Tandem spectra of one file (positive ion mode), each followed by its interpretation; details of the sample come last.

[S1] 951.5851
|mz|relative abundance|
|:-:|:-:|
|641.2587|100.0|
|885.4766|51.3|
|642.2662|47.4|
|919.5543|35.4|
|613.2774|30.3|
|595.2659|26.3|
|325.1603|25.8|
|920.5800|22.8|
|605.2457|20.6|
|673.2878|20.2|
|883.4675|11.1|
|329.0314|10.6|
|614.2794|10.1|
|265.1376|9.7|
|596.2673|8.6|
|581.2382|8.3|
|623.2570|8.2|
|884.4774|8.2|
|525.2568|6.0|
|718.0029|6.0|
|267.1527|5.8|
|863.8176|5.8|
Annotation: Unknown. Retention time: 7.3 min.

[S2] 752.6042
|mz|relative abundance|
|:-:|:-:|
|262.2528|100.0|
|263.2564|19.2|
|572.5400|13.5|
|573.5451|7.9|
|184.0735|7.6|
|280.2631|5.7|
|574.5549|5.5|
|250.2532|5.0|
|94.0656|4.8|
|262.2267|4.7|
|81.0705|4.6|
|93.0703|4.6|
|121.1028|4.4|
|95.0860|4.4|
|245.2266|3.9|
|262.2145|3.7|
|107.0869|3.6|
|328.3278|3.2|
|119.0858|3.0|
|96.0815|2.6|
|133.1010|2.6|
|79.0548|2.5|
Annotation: Ion formula probably C44H82NO8+. Likely class: Sphingolipids. Retention time: 7.4 min.
Peaks:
  m/z 81.0705 C6H9+
  m/z 93.0703 C7H9+
  m/z 94.0656 C6H8N+
  m/z 95.0860 C7H11+
  m/z 250.2532 C17H32N+
  m/z 262.2528 C18H32N+
  m/z 280.2631 C18H34NO+
  m/z 572.5400 C38H70NO2+
  m/z 573.5451 C35H73O5+
  m/z 574.5549 C38H72NO2+

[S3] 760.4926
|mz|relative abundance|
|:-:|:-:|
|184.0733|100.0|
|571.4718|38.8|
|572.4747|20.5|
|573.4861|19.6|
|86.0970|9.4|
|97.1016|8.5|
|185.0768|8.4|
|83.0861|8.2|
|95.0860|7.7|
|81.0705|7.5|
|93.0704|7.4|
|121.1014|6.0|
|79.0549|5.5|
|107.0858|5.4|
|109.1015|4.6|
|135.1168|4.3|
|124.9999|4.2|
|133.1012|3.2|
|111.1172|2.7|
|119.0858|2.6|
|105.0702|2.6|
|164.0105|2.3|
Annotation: Precursor ion composition C43H71NO8P+; no structure assigned. Retention time: 7.6 min.
Peaks:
  m/z 79.0549 C6H7+
  m/z 81.0705 C6H9+
  m/z 83.0861 C6H11+
  m/z 86.0970 C5H12N+
  m/z 93.0704 C7H9+
  m/z 95.0860 C7H11+
  m/z 97.1016 C7H13+
  m/z 107.0858 C8H11+
  m/z 109.1015 C8H13+
  m/z 121.1014 C9H13+
  m/z 124.9999 C2H6O4P+
  m/z 135.1168 C10H15+
  m/z 184.0733 C5H15NO4P+
  m/z 571.4718 C37H63O4+
  m/z 573.4861 C37H65O4+

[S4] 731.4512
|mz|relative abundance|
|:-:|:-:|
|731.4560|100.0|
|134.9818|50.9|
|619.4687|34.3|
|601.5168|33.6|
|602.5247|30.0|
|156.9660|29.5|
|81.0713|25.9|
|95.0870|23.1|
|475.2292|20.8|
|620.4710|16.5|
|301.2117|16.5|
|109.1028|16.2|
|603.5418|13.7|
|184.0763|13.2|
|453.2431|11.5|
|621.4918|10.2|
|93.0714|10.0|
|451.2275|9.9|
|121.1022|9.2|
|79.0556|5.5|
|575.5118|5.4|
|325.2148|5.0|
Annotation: Unassigned. Retention time: 7.7 min.

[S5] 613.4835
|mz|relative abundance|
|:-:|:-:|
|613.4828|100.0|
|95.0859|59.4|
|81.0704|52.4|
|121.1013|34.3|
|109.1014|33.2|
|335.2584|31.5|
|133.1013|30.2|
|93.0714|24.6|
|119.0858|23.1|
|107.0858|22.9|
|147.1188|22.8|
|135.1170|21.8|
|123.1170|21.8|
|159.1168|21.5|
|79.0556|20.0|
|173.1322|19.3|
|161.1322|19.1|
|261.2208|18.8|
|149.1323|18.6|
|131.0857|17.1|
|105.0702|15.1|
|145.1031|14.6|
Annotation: Composition C39H65O5+; not identified further. Retention time: 7.8 min.
Peaks:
  m/z 81.0704 C6H9+
  m/z 95.0859 C7H11+
  m/z 105.0702 C8H9+
  m/z 107.0858 C8H11+
  m/z 109.1014 C8H13+
  m/z 119.0858 C9H11+
  m/z 121.1013 C9H13+
  m/z 123.1170 C9H15+
  m/z 131.0857 C10H11+
  m/z 133.1013 C10H13+
  m/z 135.1170 C10H15+
  m/z 149.1323 C11H17+
  m/z 159.1168 C12H15+
  m/z 161.1322 C12H17+
  m/z 173.1322 C13H17+
  m/z 261.2208 C18H29O+
  m/z 335.2584 C21H35O3+
  m/z 613.4828 C39H65O5+ precursor

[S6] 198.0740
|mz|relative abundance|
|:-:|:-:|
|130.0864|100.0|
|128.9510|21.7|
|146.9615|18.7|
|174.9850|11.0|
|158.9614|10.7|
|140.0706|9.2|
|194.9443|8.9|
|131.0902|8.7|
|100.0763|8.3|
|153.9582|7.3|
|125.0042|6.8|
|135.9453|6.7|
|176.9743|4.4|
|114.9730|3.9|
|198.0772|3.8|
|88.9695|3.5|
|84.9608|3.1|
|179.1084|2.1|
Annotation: Ion C7H13NNaO4+, likely [M+Na]+ of C7H13NO4; structure open. Likely class: Carboxylic acids and derivatives. Another ion of the same compound would help confirm this. Retention time: 8.7 min.
Peaks:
  m/z 100.0763 C5H10NO+ (C2H3NaO3 lost)
  m/z 130.0864 C6H12NO2+ (CHNaO2 lost)
  m/z 140.0706 C7H10NO2+ (H3NaO2 lost)

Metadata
Source: Zea mays
Instrument: Q-Exactive
Health: infected
Method: Q-Exactive LC-MS/MS
Data set: 3D-Maize I
Keywords: Maize, Metabolomics, LC-MS/MS
